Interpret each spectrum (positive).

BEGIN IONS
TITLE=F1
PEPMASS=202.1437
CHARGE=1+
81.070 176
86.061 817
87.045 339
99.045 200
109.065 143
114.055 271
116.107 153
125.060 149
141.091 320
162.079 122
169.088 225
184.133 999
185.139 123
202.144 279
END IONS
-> Likely formula C10H19NO3 ([M+H]+, ion C10H20NO3+). RT 0.9 min.
Peak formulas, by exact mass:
- 81.070 C6H9+
- 86.061 C4H8NO+
- 87.045 C4H7O2+
- 99.045 C5H7O2+
- 109.065 C7H9O+ (loss of C3H11NO2)
- 114.055 C5H8NO2+ (loss of C5H12O)
- 116.107 C6H14NO+ (loss of C4H6O2)
- 125.060 C7H9O2+ (loss of C3H11NO)
- 141.091 C8H13O2+ (loss of C2H7NO)
- 184.133 C10H18NO2+ (loss of H2O)
- 202.144 precursor

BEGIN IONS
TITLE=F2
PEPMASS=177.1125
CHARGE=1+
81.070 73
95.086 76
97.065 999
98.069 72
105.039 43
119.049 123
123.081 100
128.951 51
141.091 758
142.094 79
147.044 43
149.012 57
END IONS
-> Likely formula C8H16O4 ([M+H]+, ion C8H17O4+). RT 0.8 min.
Chance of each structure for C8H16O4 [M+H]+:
- CC(O)C1(O)CCC(O)OC1C (in silico): 18%
- 2,3-Dihydropyrenophorolic acid, CC(O)CCC(O)CCC(=O)O: 4%
- none of these: 78%
Peak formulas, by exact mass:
- 81.070 C6H9+ (loss of C2H8O4)
- 95.086 C7H11+ (loss of CH6O4)
- 97.065 C6H9O+ (loss of C2H8O3)
- 123.081 C8H11O+ (loss of 3 H2O)
- 141.091 C8H13O2+ (loss of 2 H2O)

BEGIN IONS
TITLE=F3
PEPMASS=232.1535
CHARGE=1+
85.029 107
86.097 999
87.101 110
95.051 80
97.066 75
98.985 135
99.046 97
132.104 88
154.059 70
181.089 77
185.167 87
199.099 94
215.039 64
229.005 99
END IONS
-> Ion formula C11H22NO4+; adduct and structure open. RT 0.9 min.
Peak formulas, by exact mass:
- 85.029 C4H5O2+
- 86.097 C5H12N+

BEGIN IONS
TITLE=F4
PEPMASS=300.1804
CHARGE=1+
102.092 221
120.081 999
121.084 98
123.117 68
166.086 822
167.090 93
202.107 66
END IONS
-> Ion formula C15H26NO5+; adduct and structure open. RT 0.6 min.
Peak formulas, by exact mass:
- 102.092 C5H12NO+
- 120.081 C8H10N+
- 123.117 C9H15+
- 166.086 C9H12NO2+
- 202.107 C9H16NO4+ (loss of C6H10O)

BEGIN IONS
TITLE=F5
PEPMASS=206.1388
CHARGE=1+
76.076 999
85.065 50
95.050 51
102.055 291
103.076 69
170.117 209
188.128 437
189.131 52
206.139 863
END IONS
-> [M+H]+ of Dexpanthenol (C9H19NO4); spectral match. CC(C)(CO)C(O)C(=O)NCCCO. RT 0.6 min.
Peak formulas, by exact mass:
- 76.076 C3H10NO+
- 85.065 C5H9O+
- 95.050 C6H7O+
- 102.055 C4H8NO2+ (*C(=O)NCCCO)
- 103.076 C5H11O2+ (*C(O)C(C)(C)CO)
- 170.117 C9H16NO2+ (loss of 2 H2O)
- 188.128 C9H18NO3+ (loss of H2O)
- 206.139 precursor

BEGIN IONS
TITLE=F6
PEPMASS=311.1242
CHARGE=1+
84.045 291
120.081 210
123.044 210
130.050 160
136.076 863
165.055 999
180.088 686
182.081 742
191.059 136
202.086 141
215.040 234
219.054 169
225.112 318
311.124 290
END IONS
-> [M+H]+ of C14H18N2O6. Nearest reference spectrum Glutamyltyrosine, NC(CCC(O)=NC(Cc1ccc(O)cc1)C(=O)O)C(=O)O; the fit is partial, so an isomer is as likely. Ambiguous: alpha-Glutamyl-Tyrosine (NC(CCC(=O)O)C(=O)NC(Cc1ccc(O)cc1)C(=O)O) fits too. RT 0.6 min.
Peak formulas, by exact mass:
- 84.045 C4H6NO+
- 123.044 C7H7O2+
- 130.050 C5H8NO3+
- 136.076 C8H10NO+
- 165.055 C9H9O3+
- 182.081 C9H12NO3+
- 202.086 C12H12NO2+
- 311.124 precursor

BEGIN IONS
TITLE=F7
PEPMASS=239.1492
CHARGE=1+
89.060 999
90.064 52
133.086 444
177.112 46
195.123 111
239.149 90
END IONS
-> Ion formula C10H23O6+; adduct and structure open. May be an in-source fragment. RT 0.8 min.
Peak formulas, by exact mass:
- 89.060 C4H9O2+
- 177.112 C8H17O4+ (loss of C2H6O2)
- 195.123 C8H19O5+ (loss of C2H4O)
- 239.149 precursor

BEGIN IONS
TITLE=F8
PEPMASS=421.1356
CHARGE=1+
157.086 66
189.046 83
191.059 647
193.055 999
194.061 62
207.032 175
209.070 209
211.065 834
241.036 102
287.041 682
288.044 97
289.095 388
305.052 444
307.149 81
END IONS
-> No annotation. RT 0.7 min.

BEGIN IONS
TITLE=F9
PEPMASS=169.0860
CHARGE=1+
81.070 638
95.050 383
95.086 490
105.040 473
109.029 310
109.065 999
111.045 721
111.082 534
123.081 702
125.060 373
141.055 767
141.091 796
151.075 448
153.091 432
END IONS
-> Level 4: C9H13O3+. RT 0.7 min.
Peak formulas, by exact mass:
- 81.070 C6H9+ (loss of C3H4O3)
- 95.050 C6H7O+ (loss of C3H6O2)
- 95.086 C7H11+ (loss of C2H2O3)
- 109.029 C6H5O2+ (loss of C3H8O)
- 109.065 C7H9O+ (loss of C2H4O2)
- 111.045 C6H7O2+ (loss of C3H6O)
- 123.081 C8H11O+ (loss of CH2O2)
- 125.060 C7H9O2+ (loss of C2H4O)
- 141.055 C7H9O3+ (loss of C2H4)
- 141.091 C8H13O2+ (loss of CO)
- 151.075 C9H11O2+ (loss of H2O)

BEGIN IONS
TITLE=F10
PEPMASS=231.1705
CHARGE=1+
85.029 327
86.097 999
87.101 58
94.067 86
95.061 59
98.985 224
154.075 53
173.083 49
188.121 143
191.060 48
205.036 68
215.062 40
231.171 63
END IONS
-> Likely formula C11H22N2O3 ([M+H]+, ion C11H23N2O3+). RT 0.8 min.
Peak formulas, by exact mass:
- 85.029 C4H5O2+
- 86.097 C5H12N+
- 95.061 C5H7N2+
- 231.171 precursor

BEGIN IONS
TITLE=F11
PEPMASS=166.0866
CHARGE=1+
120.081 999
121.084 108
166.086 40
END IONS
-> Ion formula C9H12NO2+; adduct and structure open. Likely class: Carboxylic acids and derivatives. RT 0.8 min.
Peak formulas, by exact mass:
- 120.081 C8H10N+ (loss of CH2O2)
- 166.086 precursor

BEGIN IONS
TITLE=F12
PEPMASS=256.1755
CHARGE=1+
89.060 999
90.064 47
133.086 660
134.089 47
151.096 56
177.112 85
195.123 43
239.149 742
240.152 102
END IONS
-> C10H22O6, seen as [M+NH4]+; assigned to pentaethylene glycol, OCCOCCOCCOCCOCCO. RT 0.8 min.
Chance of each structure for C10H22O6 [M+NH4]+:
- pentaethylene glycol, OCCOCCOCCOCCOCCO: 91%
- none of these: 9%
Peak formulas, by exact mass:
- 89.060 C4H9O2+ (*CCOCCO)
- 151.096 C6H15O4+ (*OCCOCCOCCO)
- 177.112 C8H17O4+ (*CCOCCOCCOCCO)
- 195.123 C8H19O5+ (*OCCOCCOCCOCCO)
- 239.149 C10H23O6+ (loss of NH3)

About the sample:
Listed for the study as a whole: Homo sapiens, environmental samples
Mass spectrometer: Orbitrap (Q-Exactive)
Preparation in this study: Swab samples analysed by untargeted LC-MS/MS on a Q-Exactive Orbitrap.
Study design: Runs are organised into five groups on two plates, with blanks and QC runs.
This injection: material: swab
Repository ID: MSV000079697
